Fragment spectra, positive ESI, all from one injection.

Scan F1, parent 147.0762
130.049,100.00[C5H8NO3+ (NH3 lost)] 147.076,81.98[C5H11N2O3+ precursor] 84.044,32.08[C4H6NO+ (CH5NO2 lost)] 102.054,7.02[C4H8NO2+ (CH3NO lost)] 130.084,5.42 101.071,4.90[C4H9N2O+ (CH2O2 lost)] 131.051,4.58 102.090,3.22
Interpretation: Glutamine, C5H10N2O3, [M+H]+, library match (level 2). SMILES N=C(O)CCC(N)C(=O)O. Belongs to Organic acids and derivatives / Carboxylic acids and derivatives. Retention 0.3 min.

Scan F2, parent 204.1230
204.123,100.00[C9H18NO4+ precursor] 85.029,23.84[C4H5O2+ (C5H13NO2 lost)] 145.050,11.40[C6H9O4+ (C3H9N lost)] 176.984,2.18 144.101,1.22[C7H14NO2+ (C2H4O2 lost)] 143.999,0.84 188.039,0.84 86.030,0.79
Interpretation: The ion is C9H18NO4+. Likely class: Carboxylic acids and derivatives. Retention 0.3 min.

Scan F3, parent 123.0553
123.055,100.00[C6H7N2O+ precursor] 96.044,5.86[C5H6NO+ (HCN lost)] 113.964,2.93 99.944,1.38 111.022,0.95
Interpretation: C6H7N2O+; most likely C6H6N2O as [M+H]+. No structure assigned. Retention 5.3 min.
Candidates for C6H6N2O [M+H]+, with the chance of each: Picolinamide, NC(=O)c1ccccn1, p=0.11; Isonicotinamide, NC(=O)c1ccncc1, p=0.03; other, p=0.86

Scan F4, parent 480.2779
480.276,100.00[C26H42NO5S+ precursor] 126.022,70.85[C2H8NO3S+] 462.270,32.69 337.252,28.12[C24H33O+ (C2H9NO4S lost)] 161.138,15.47 213.162,14.59[C16H21+] 159.118,13.18 147.114,12.66 463.273,10.37 237.166,9.67[C15H25S+] 171.116,8.97[C13H15+] 319.250,8.97 366.178,8.79 119.085,7.56[C9H11+] 236.102,6.85 229.160,6.68 251.173,6.68 123.111,5.98
Interpretation: The ion is C26H42NO5S+. Likely class: Steroids and steroid derivatives. May be an in-source fragment. Retention 5.5 min.

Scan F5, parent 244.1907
226.180,100.00[C13H24NO2+ (H2O lost)] 244.190,30.42[C13H26NO3+ precursor] 227.183,16.59 180.176,11.52[C12H22N+ (CH2O2 + H2O lost)] 163.146,10.60 197.113,10.14 134.104,8.98 139.149,8.76 142.118,7.84 221.999,7.37 225.144,7.37 228.170,7.37 161.096,7.14 162.985,7.14 140.138,6.92 208.177,6.92 209.162,6.92 153.136,6.68
Interpretation: C13H26NO3+; most likely C13H25NO3 as [M+H]+. No structure assigned. Retention 6.0 min.
Candidates for C13H25NO3 [M+H]+, with the chance of each: N-Undecanoylglycine, CCCCCCCCCCC(=O)NCC(=O)O, p=0.22; other, p=0.78

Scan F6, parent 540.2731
233.190,100.00[C16H25O+] 308.092,83.25[C10H18N3O6S+] 179.049,14.14 309.096,12.02 234.192,9.91 540.279,8.37[C26H42N3O7S+ precursor] 498.499,6.21 510.007,5.55 507.495,4.89 217.157,4.32[C15H21O+]
Interpretation: C26H42N3O7S+; most likely C26H41N3O7S as [M+H]+. No structure assigned. Likely class: Carboxylic acids and derivatives. Retention 6.3 min.

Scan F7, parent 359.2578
341.250,100.00[C23H33O2+ (H2O lost)] 359.262,36.79 342.252,29.71 143.087,14.71 229.920,13.35 145.087,11.99[C7H13O3+] 203.257,9.81 213.127,9.81[C15H17O+ (C8H18O2 lost)] 260.244,9.81 245.156,9.54 323.226,9.54 279.069,8.99 316.050,8.72 259.156,8.45 330.007,8.45 248.967,8.17 233.160,7.90 233.998,7.90
Interpretation: The ion is C23H35O3+. Retention 6.4 min.

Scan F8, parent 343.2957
240.232,100.00[C15H30NO+ (C4H9NO2 lost)] 343.295,20.98[C19H39N2O3+ precursor] 241.234,13.55
Interpretation: The ion is C19H39N2O3+. Likely class: Carboxylic acids and derivatives. Retention 6.8 min.

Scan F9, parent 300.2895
282.277,100.00[C18H36NO+ (H2O lost)] 283.284,19.92 264.257,9.66 259.974,8.28 86.103,7.69 252.272,7.69 246.986,7.30 99.931,7.10 192.927,6.51 290.120,6.31 275.971,6.12 276.948,6.12 272.100,5.92 134.064,5.72 190.021,5.72 272.965,5.72 242.890,5.52 256.091,5.52
Interpretation: The ion is C18H38NO2+. Retention 7.9 min.

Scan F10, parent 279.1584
149.024,100.00[C8H5O3+ (C8H18O lost)] 150.026,17.27 219.028,12.56 121.030,12.30 197.918,12.30 275.956,11.78 80.948,10.21 160.886,9.16 233.936,8.37 201.029,7.86 210.918,7.86 243.046,7.33 263.951,7.33 169.090,7.07 198.875,7.07 215.922,6.81 204.097,6.54 204.892,6.54
Interpretation: C16H23O4+; most likely C16H22O4 as [M+H]+. No structure assigned. Likely class: Benzene and substituted derivatives. Retention 9.0 min.
Candidates for C16H22O4 [M+H]+, with the chance of each: Dibutyl phthalate, CCCCOC(=O)c1ccccc1C(=O)OCCCC, p=0.26; other, p=0.74

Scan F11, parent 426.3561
426.358,100.00[C25H48NO4+ precursor] 85.028,14.49[C4H5O2+] 367.285,2.60[C22H39O4+ (C3H9N lost)] 265.250,1.21 222.896,1.14 144.093,1.11 283.189,1.11[C16H27O4+ (C9H21N lost)] 109.099,0.91 297.204,0.91[C17H29O4+ (C8H19N lost)] 366.768,0.91 115.075,0.88[C6H11O2+] 295.028,0.86 388.156,0.86 393.997,0.86 165.170,0.83 235.171,0.83 402.168,0.83 81.071,0.81[C6H9+]
Interpretation: The ion is C25H48NO4+. Likely class: Fatty Acyls. Retention 9.0 min.

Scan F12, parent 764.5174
764.521,100.00[C43H75NO8P+ precursor] 623.503,83.59[C41H67O4+ (C2H8NO4P lost)] 624.506,36.08 625.505,9.73 762.419,2.94
Interpretation: PE 38:6, C43H74NO8P, [M+H]+; phosphatidylethanolamine by its class-specific fragments. Retention 9.0 min.

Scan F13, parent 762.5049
762.508,100.00[C41H74NNaO8P+ precursor] 623.505,42.65 621.483,35.57[C39H66NaO4+ (C2H8NO4P lost)] 164.009,25.85[C2H8NNaO4P+] 184.074,20.34 622.489,15.36 719.468,13.48 624.511,10.17 239.233,9.61 120.966,8.07 313.272,7.84[C19H37O3+] 599.508,6.96 354.276,5.41 720.457,4.86[C38H68NNaO8P+ (C3H6 lost)] 624.471,4.64 145.994,4.53 157.100,4.53[C12H13+] 760.515,4.20
Interpretation: The ion is C41H74NNaO8P+. Likely class: Glycerophospholipids. Retention 10.8 min.

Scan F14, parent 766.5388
625.523,100.00[C41H69O4+ (C2H8NO4P lost)] 766.543,50.63[C43H77NO8P+ precursor] 626.524,33.47 624.508,18.57[C37H71NO4P+ (C6H6O4 lost)] 623.506,16.86[C41H67O4+ (C2H10NO4P lost)] 184.075,14.66[C12H10NO+] 764.509,10.67 763.510,10.02 313.276,8.31 164.006,8.14 239.235,6.35[C16H31O+] 131.087,5.54 621.497,5.46[C38H70O4P+ (C5H7NO4 lost)] 85.102,5.29[C6H13+] 91.056,5.21 762.510,5.13 357.305,4.40 622.499,4.24
Interpretation: The ion is C43H77NO8P+. Likely class: Glycerophospholipids. Retention 11.1 min.

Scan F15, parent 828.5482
828.554,100.00 769.474,39.01[C43H71NaO8P+ (C3H9N lost)] 645.481,37.89 146.981,23.47[C2H5NaO4P+] 646.487,17.97 184.074,17.38 770.480,10.10 86.096,6.88[C5H12N+] 647.497,6.62 623.511,6.56 664.896,2.89 825.473,2.75 181.030,2.62 771.476,2.49 491.246,2.43 135.084,2.36 159.125,2.29 513.236,2.23[C27H39NaO6P+]
Interpretation: The ion is C46H80NNaO8P+. Likely class: Glycerophospholipids. Retention 11.1 min.

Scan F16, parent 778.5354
184.073,100.00 778.527,21.18[C42H78NNaO8P+ precursor] 595.464,15.08 719.447,8.14 146.980,5.64 313.273,4.81[C19H37O3+] 86.098,4.16 463.220,4.07[C23H37NaO6P+] 573.474,3.52 574.503,3.24
Interpretation: The ion is C42H78NNaO8P+. Likely class: Glycerophospholipids. Another ion of the same compound would help confirm this. Retention 11.2 min.

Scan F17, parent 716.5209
575.504,100.00[C37H67O4+ (C2H8NO4P lost)] 716.519,49.80[C39H75NO8P+ precursor] 576.507,38.77 577.507,5.95 81.070,5.79[C6H9+] 263.236,5.55[C18H31O+] 478.331,5.55[C24H49NO6P+] 95.084,5.15 239.239,3.49 123.118,3.41 606.683,3.01
Interpretation: [M+H]+ of PE 34:2, C39H74NO8P (rule-based lipid annotation). Sum composition; the individual chains are not resolved. Retention 11.5 min.

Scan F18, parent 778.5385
184.072,100.00 778.538,81.35[C42H78NNaO8P+ precursor] 637.519,79.74 638.525,35.35 762.516,15.89 596.467,13.43 587.990,10.41 146.984,10.14[C4H4O4P+] 719.491,10.14[C40H73NaO7P+ (C2H5NO lost)] 453.299,9.59 473.763,9.04 716.555,8.76 242.271,8.50 407.316,8.50[C25H43O4+] 109.103,8.22 230.146,7.95 639.511,7.95 229.145,7.67
Interpretation: The ion is C42H78NNaO8P+. Likely class: Glycerophospholipids. Another ion of the same compound would help confirm this. Retention 11.6 min.

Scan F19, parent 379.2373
251.081,100.00[C15H11N2O2+ (C9H20 lost)] 379.237,90.67[C24H31N2O2+ precursor] 308.150,58.69 309.154,11.80 223.087,9.30[C14H11N2O+ (C10H20O lost)] 252.083,6.74 196.075,5.31[C13H10NO+ (C11H21NO lost)] 224.074,3.88
Interpretation: The ion is C24H31N2O2+. Likely class: Anthracenes. May be an in-source fragment. Retention 11.6 min.

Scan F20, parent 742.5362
601.522,100.00[C39H69O4+ (C2H8NO4P lost)] 602.524,37.87 184.075,24.43[C12H10NO+] 599.507,11.86[C39H67O4+ (C2H10NO4P lost)] 306.280,8.85[C20H36NO+] 164.006,8.50 603.524,7.79 740.522,7.79 677.705,6.55 703.464,6.55 313.264,6.37 80.061,6.02 136.119,6.02 153.007,5.66 480.303,5.66 739.507,5.13 423.227,4.96 279.268,4.78[C19H35O+]
Interpretation: The ion is C41H77NO8P+. Likely class: Glycerophospholipids. Retention 11.8 min.

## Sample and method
Acquired on: maXis
Preparation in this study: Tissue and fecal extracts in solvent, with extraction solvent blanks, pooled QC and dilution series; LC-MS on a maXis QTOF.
Sample: run type: pooled QC
Title: CalTech murine model autism study
Keywords: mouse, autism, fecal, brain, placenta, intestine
